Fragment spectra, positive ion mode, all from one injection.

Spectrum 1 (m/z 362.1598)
55.0547 3 C4H7+
70.0657 2 C4H8N+
83.0492 3 C5H7O+
84.0808 7 C5H10N+
86.0965 3 C5H12N+
101.0597 8 C5H9O2+
116.0684 1
144.0585 2
187.1436 2
201.0778 3
202.0863 6 C12H12NO2+
245.8331 2
260.8065 1
262.1067 6 C14H16NO4+
300.1237 4 C17H18NO4+ loss of C2H6O2
301.1302 30 C17H19NO4+•
302.1371 6
362.1606 100 C19H24NO6+ (precursor)
Annotation: The ion is best explained as C19H24NO6+. It comes off at 0.5 min.

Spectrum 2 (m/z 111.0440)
55.0183 78 C3H3O+ loss of C3H4O
55.0547 39 C4H7+ loss of C2O2
65.0390 14 C5H5+ loss of CH2O2
67.0545 15 C5H7+ loss of CO2
68.0498 2
69.0339 8 C4H5O+ loss of C2H2O
70.0655 6
70.9421 31
83.0493 100 C5H7O+ loss of CO
84.0524 2
84.0809 3
88.9524 12
93.0336 2
93.0446 6
95.0239 6
95.0602 3
111.0440 50 C6H7O2+ (precursor)
Annotation: The ion is C6H7O2+. It comes off at 0.5 min.

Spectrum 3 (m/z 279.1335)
70.0654 24 C4H8N+
84.0809 72 C5H10N+
91.0539 7 C7H7+
116.0705 100 C5H10NO2+
120.0807 14 C8H10N+
131.0580 7
132.0808 9 C9H10N+
136.0756 73 C8H10NO+
137.0792 7
143.1174 9 C7H15N2O+
162.0919 8 C10H12NO+
166.0866 6 C9H12NO2+
176.0706 23 C10H10NO2+
234.1122 34 C13H16NO3+ loss of CH3NO
235.1078 12 C12H15N2O3+ loss of C2H4O
261.1231 66 C14H17N2O3+ loss of H2O
262.1070 33 C14H16NO4+ loss of NH3
279.1335 95 C14H19N2O4+ (precursor)
Annotation: Ion C14H19N2O4+, likely [M+H]+ of C14H18N2O4; structure open. It comes off at 0.6 min.
Chance of each structure for C14H18N2O4 [M+H]+: tyrosyl-proline, NC(Cc1ccc(O)cc1)C(=O)N1CCCC1C(=O)O, p=30% | none of these, p=70%

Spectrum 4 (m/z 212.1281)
70.0656 6 C4H8N+
84.9594 7
88.0756 6 C4H10NO+
112.0755 5 C6H10NO+
124.0755 6 C7H10NO+ loss of C4H8O2
150.0915 25 C9H12NO+ loss of C2H6O2
166.1226 39 C10H16NO+ loss of CH2O2
212.1278 100 C11H18NO3+ (precursor)
Annotation: The ion is C11H18NO3+. It comes off at 2.0 min.
Chance of each structure for C11H17NO3 [M+H]+: 3-methyl-2-(pent-4-ynoylamino)pentanoic acid, C#CCCC(=O)NC(C(=O)O)C(C)CC, p=7% | 4-methyl-2-(pent-4-ynoylamino)pentanoic acid, C#CCCC(=O)NC(CC(C)C)C(=O)O, p=6% | C#CCCCC(=O)NC(C(=O)O)C(C)C (in silico), p=4% | none of these, p=83%

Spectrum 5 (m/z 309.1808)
55.0547 7 C4H7+
59.0497 1
83.0493 2 C5H7O+
84.0808 1
101.0597 7 C5H9O2+
109.0762 3 C6H9N2+
132.0813 1
147.0917 3 C9H11N2+
191.1176 2 C11H15N2O+
209.1283 31 C11H17N2O2+
210.1317 2
309.1806 100 C16H25N2O4+ (precursor)
Annotation: Tentative composition C16H25N2O4+. It comes off at 2.4 min.

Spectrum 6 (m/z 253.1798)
55.0548 27 C4H7+
81.0701 31 C6H9+
95.0856 100 C7H11+
107.0850 43 C8H11+
109.1010 40 C8H13+
121.1009 35 C9H13+
153.1387 62
223.9320 32
235.1679 62
245.1010 27
Annotation: The ion is C15H25O3+. It comes off at 2.6 min.
Chance of each structure for C15H24O3 [M+H]+: CC(C)C12C=C3C(C)(O)CCC3(OO1)C(C)CC2, p=12% | Phytuberol, CC(C)(O)C1CCC2(C)COC3(C)C=COC23C1, p=5% | none of these, p=83%

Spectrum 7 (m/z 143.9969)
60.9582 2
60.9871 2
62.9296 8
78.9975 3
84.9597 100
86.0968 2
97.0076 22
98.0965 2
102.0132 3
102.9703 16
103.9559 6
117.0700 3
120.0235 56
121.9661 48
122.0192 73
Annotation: Not annotated. It comes off at 2.8 min.

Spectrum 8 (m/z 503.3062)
75.0550 2
87.0443 4 C4H7O2+
89.0597 100 C4H9O2+ (*CCOCCO)
133.0858 50 C6H13O3+ (*CCOCCOCCO)
177.1127 12 C8H17O4+ (*CCOCCOCCOCCO)
365.8215 3
373.0559 3
Annotation: undecaethylene glycol, OCCOCCOCCOCCOCCOCCOCCOCCOCCOCCOCCO; C22H46O12, [M+H]+. No standard was run. It comes off at 2.8 min.
Chance of each structure for C22H46O12 [M+H]+: undecaethylene glycol, OCCOCCOCCOCCOCCOCCOCCOCCOCCOCCOCCO, p=94% | none of these, p=6%

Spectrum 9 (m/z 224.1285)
55.0549 20 C4H7+
71.9932 4
83.0493 9 C5H7O+
101.0602 24 C5H9O2+
124.0759 88 C7H10NO+
134.0968 6 C9H12N+ loss of C3H6O3
224.1280 100 C12H18NO3+ (precursor)
Annotation: The ion is C12H18NO3+. It comes off at 2.9 min.

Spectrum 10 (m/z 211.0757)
98.1023 2
110.0594 4
165.0698 16 C13H9+ loss of CH2O2
169.0643 3 C12H9O+ loss of C2H2O
183.0805 32 C13H11O+ loss of CO
187.9658 3
197.0601 6 C13H9O2+ loss of CH2
211.0754 100 C14H11O2+ (precursor)
Annotation: The ion is C14H11O2+. It comes off at 3.1 min.

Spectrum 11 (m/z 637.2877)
140.0705 35 C7H10NO2+
148.0754 14 C9H10NO+
164.0707 67 C9H10NO2+
166.0867 62 C9H12NO2+
174.0550 9 C10H8NO2+
287.1401 19 C16H19N2O3+
297.1236 9 C17H17N2O3+
307.1652 10 C16H23N2O4+
311.1385 100 C18H19N2O3+
312.1463 29 C18H20N2O3+•
313.1187 10 C17H17N2O4+
313.1521 14
337.1189 33 C19H17N2O4+
338.1239 11
339.1344 28 C19H19N2O4+
452.2184 85 C25H30N3O5+
453.2214 18
478.1978 16 C26H28N3O6+
Annotation: Ion C33H41N4O9+, likely [M+H]+ of C33H40N4O9; structure open. It comes off at 3.1 min.
Chance of each structure for C33H40N4O9 [M+H]+: CC1=C(CCC(=O)O)C(=Cc2[nH]c(CC3NC(=O)C(C(O)CO)=C3C)c(C)c2CCC(=O)O)N=C1C=C1NC(=O)C(C)=C1CCO (in silico), p=6% | Cc1c(C=O)[nH]c(Cc2[nH]c3c(c2C)C(=O)C(C(=O)O)C3c2[nH]c(CC3NC(=O)C(CO)C3C)c(C)c2CCC(=O)O)c1CCO (in silico), p=4% | none of these, p=90%

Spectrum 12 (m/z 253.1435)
123.8450 7
135.0805 100 C9H11O+
193.1223 78 C12H17O2+ loss of C2H4O2
195.1021 12 C11H15O3+ loss of C3H6O
208.0969 48
217.1222 13 C14H17O2+ loss of 2 H2O
225.0913 28
235.1326 10 C14H19O3+ loss of H2O
253.1426 10 C14H21O4+ (precursor)
Annotation: Ion C14H21O4+, likely [M+H]+ of C14H20O4; structure open. It comes off at 3.2 min.

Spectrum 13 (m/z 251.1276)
149.0962 52 C10H13O+
151.0750 9 C9H11O2+
183.9535 6
191.1060 100 C12H15O2+ loss of C2H4O2
193.0857 99 C11H13O3+ loss of C3H6O
204.0658 6
205.1223 13 C13H17O2+ loss of CH2O2
233.1171 11 C14H17O3+ loss of H2O
251.1254 10 C14H19O4+ (precursor)
Annotation: Ion C14H19O4+, likely [M+H]+ of C14H18O4; structure open. It comes off at 3.3 min.

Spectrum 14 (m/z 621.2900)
124.0755 12 C7H10NO+
140.0705 34 C7H10NO2+
148.0758 46 C9H10NO+
164.0703 54 C9H10NO2+
166.0864 69 C9H12NO2+
174.0548 10 C10H8NO2+
287.1392 27 C16H19N2O3+
297.1229 11 C17H17N2O3+
311.1389 100 C18H19N2O3+
312.1439 30
313.1532 32 C15H23NO6+•
337.1186 36 C19H17N2O4+
338.1241 30 C16H20NO7+
339.1351 71 C19H19N2O4+
436.2227 39 C25H30N3O4+
452.2181 26 C25H30N3O5+
462.2005 19 C26H28N3O5+
478.1975 10 C26H28N3O6+
Annotation: Ion C33H41N4O8+, likely [M+H]+ of C33H40N4O8; structure open. Likely class: Tetrapyrroles and derivatives. It comes off at 3.7 min.

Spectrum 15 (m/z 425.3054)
81.0701 32 C6H9+
93.0698 25 C7H9+
95.0855 48 C7H11+
107.0854 39 C8H11+
109.1011 26 C8H13+
119.0855 40 C9H11+
121.1012 27 C9H13+
131.0853 30 C10H11+
133.1014 34 C10H13+
145.1013 36 C11H13+
147.1170 23 C11H15+
159.1170 55 C12H15+
161.1325 48 C12H17+
173.1324 100 C13H17+
175.1483 29 C13H19+
185.1329 23 C14H17+
187.1482 41 C14H19+
425.3039 77 C28H41O3+ (precursor)
Annotation: The ion is C28H41O3+. It comes off at 4.2 min.

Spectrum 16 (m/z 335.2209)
81.0700 31 C6H9+
93.0700 13 C7H9+
95.0857 24 C7H11+
107.0857 25 C8H11+
119.0858 25 C9H11+
121.1013 14 C9H13+
133.1013 29 C10H13+
135.1168 41 C10H15+
145.1015 15 C11H13+
147.1168 29 C11H15+
149.1328 13 C11H17+
159.1170 35 C12H15+
253.1950 38 C19H25+ loss of CH6O4
271.2065 29 C19H27O+ loss of CH2O2 + H2O
281.1902 26 C20H25O+ loss of 3 H2O
299.2001 100 C20H27O2+ loss of 2 H2O
317.2125 36
335.2209 82 C20H31O4+ (precursor)
Annotation: Ion C20H31O4+, likely [M+H]+ of C20H30O4; structure open. It comes off at 4.3 min.

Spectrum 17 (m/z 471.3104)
81.0700 27 C6H9+
95.0855 29 C7H11+
105.0699 15 C8H9+
107.0855 24 C8H11+
119.0858 36 C9H11+
121.1013 15 C9H13+
135.1167 15 C10H15+
145.1012 36 C11H13+
157.1014 26 C12H13+
159.1169 49 C12H15+
161.1324 34 C12H17+
173.1328 41 C13H17+
175.1480 40 C13H19+
185.1323 32 C14H17+
199.1478 30 C15H19+
201.1637 15 C15H21+
453.2989 31 C29H41O4+ loss of H2O
471.3102 100 C29H43O5+ (precursor)
Annotation: The ion is C29H43O5+. It comes off at 4.4 min.

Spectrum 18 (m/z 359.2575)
107.0859 11 C8H11+
121.1012 4 C9H13+
131.0859 4
133.1010 4
145.1015 6 C11H13+
159.1167 9 C12H15+
171.1173 12 C13H15+
173.1325 6 C13H17+
185.1327 4
199.1485 6 C15H19+
213.1646 5 C16H21+
231.1382 5 C15H19O2+
279.2093 3
281.2259 10 C21H29+ loss of C2H6O3
323.2368 10 C23H31O+ loss of 2 H2O
341.2477 100 C23H33O2+ loss of H2O
342.2521 11
359.2582 20 C23H35O3+ (precursor)
Annotation: The ion is C23H35O3+. It comes off at 4.6 min.

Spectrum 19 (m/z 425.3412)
93.0700 34 C7H9+
95.0854 69 C7H11+
107.0853 58 C8H11+
109.1012 51 C8H13+
119.0855 69 C9H11+
121.1013 58 C9H13+
133.1010 60 C10H13+
145.1010 40 C11H13+
147.1172 48 C11H15+
159.1164 67 C12H15+
161.1324 80 C12H17+
163.1482 34 C12H19+
173.1325 52 C13H17+
175.1484 40 C13H19+
187.1484 51 C14H19+
201.1638 41 C15H21+
285.2207 33 C20H29O+
425.3471 100
Annotation: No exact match. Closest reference: 24-oxocholesterol (LMST01010133), CC(C)C(=O)CCC(C)C1CCC2C3CC=C4CC(O)CCC4(C)C3CCC12C ([M+H-H2O]+ 383.3308), shifted by +42.0106 (+C2H2O). Ion formula C29H45O2+. The scaffold is a hypothesis. It comes off at 4.6 min.

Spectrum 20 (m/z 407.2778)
81.0700 49 C6H9+
93.0700 46 C7H9+
95.0856 80 C7H11+
105.0700 40 C8H9+
107.0858 46 C8H11+
109.1011 49 C8H13+
119.0857 56 C9H11+
121.1012 44 C9H13+
133.1012 36 C10H13+
145.1013 44 C11H13+
159.1171 46 C12H15+
161.1327 41 C12H17+
173.1333 38 C13H17+
199.1480 37 C15H19+
201.1636 43
335.2364 52 C24H31O+ loss of H8O4
343.2643 32 C23H35O2+ loss of CH2O2 + H2O
353.2477 100 C24H33O2+ loss of 3 H2O
Annotation: Level 3: C24H38O5 | [M+H]+ | 3-alpha-7-beta-12-keto or isomer | CC(CCC(=O)O)C1CCC2C3C(O)CC4CC(O)CCC4(C)C3CC(=O)C12C Alternative with the same formula: CC(CCC(=O)O)C1CCC2C3C(=O)C(O)C4CC(O)CCC4(C)C3CCC12C. It comes off at 5.0 min.

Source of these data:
Sample origin: Rattus norvegicus
Instrument: Q Exactive
Run details: method: C18 reverse phase, positive mode, Q Exactive; extract: 50% MeOH; setting: site MI; material: cecum
Data set: CMI - SEED - Cecum Metabolomics
